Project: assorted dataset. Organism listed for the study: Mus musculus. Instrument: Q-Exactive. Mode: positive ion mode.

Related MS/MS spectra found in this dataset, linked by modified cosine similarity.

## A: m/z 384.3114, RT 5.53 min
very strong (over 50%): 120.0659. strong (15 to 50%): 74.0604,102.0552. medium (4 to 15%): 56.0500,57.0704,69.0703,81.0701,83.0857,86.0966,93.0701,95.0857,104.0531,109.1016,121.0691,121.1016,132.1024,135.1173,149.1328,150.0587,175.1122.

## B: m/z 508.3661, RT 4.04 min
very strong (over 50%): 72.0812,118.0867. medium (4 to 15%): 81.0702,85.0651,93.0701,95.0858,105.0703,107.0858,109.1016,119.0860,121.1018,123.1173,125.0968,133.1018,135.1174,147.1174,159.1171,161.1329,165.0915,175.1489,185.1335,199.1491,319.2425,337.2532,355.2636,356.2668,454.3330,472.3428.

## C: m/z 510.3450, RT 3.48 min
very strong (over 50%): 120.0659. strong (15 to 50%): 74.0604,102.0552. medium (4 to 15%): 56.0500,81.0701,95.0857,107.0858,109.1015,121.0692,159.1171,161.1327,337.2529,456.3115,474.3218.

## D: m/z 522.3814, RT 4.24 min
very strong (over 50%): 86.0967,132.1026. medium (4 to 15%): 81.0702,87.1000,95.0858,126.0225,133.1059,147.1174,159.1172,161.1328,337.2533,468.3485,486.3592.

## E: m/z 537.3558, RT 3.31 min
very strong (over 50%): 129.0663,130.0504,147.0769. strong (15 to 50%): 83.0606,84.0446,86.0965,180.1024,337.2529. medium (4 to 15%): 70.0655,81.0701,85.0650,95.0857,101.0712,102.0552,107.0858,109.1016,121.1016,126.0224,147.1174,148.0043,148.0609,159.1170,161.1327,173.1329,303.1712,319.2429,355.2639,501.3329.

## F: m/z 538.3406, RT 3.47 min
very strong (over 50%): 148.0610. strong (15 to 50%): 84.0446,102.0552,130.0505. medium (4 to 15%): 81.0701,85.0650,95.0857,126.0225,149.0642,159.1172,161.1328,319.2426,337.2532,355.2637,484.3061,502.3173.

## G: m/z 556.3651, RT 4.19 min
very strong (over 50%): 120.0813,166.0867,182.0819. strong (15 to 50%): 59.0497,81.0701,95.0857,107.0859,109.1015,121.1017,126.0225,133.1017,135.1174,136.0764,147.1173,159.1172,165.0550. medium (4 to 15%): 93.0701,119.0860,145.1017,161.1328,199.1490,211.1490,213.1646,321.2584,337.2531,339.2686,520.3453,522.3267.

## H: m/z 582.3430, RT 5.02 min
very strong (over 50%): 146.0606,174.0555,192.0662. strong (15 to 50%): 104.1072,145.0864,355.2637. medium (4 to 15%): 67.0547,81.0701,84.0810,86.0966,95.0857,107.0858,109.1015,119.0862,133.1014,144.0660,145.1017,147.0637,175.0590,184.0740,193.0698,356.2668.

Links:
F vs E: delta m/z 0.9849, +O -HN
F vs C: delta m/z 27.9956, +CO
C vs B: delta m/z 1.9789, +O -CH2
C vs A: delta m/z 126.0336, +C6H6O3
H vs C: delta m/z 71.9980, +C6
D vs B: delta m/z 14.0153, +CH2
G vs B: delta m/z 47.9990, +C4

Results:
E: C29H48N2O7, seen as [M+H]+. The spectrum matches Gln-CA, CC(CCC(=O)NC(CCC(N)=O)C(=O)O)C1CCC2C3C(O)CC4CC(O)CCC4(C)C3CC(O)C12C (MSI level 2). Alternative with the same formula: Gln-aMCA (CC(CCC(=O)NC(CCC(N)=O)C(=O)O)C1CCC2C3C(O)C(O)C4CC(O)CCC4(C)C3CCC12C).
F: Fragment formulas: 148.0610 C5H10NO4+, 130.0505 C5H8NO3+, 102.0552 C4H8NO2+. Likely formula C29H47NO8 ([M+H]+, ion C29H48NO8+). Confidence 0.95.
C: Likely formula C28H47NO7 ([M+H]+, ion C28H48NO7+).
B: Fragments: 118.0867 C5H12NO2+, 109.1016 C8H13+, 72.0812 C4H10N+. Likely formula C29H49NO6 ([M+H]+, ion C29H50NO6+). Confidence 0.94.
A: The ion is C22H42NO4+. Class: Carboxylic acids and derivatives.
H: Likely formula C34H47NO7 ([M+H]+, ion C34H48NO7+).
D: Fragments: 486.3592 C30H48NO4+, 159.1172 C12H15+, 132.1026 C6H14NO2+, 86.0967 C5H12N+. Likely formula C30H51NO6 ([M+H]+, ion C30H52NO6+). Class: Steroids and steroid derivatives. Confidence 0.96.
G: Assigned ions: 182.0819 C9H12NO3+, 166.0867 C9H12NO2+, 136.0764 C8H10NO+, 120.0813 C8H10N+. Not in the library, but it fragments like Phenylalanine conjugated chenodeoxycholic acid (CC(CCC(=O)NC(Cc1ccccc1)C(=O)O)C1CCC2C3C(O)CC4CC(O)CCC4(C)C3CCC12C) offset by +15.9949 = +O. Ion C33H50NO6+, neutral C33H49NO6. The formula is firmer than the structure.
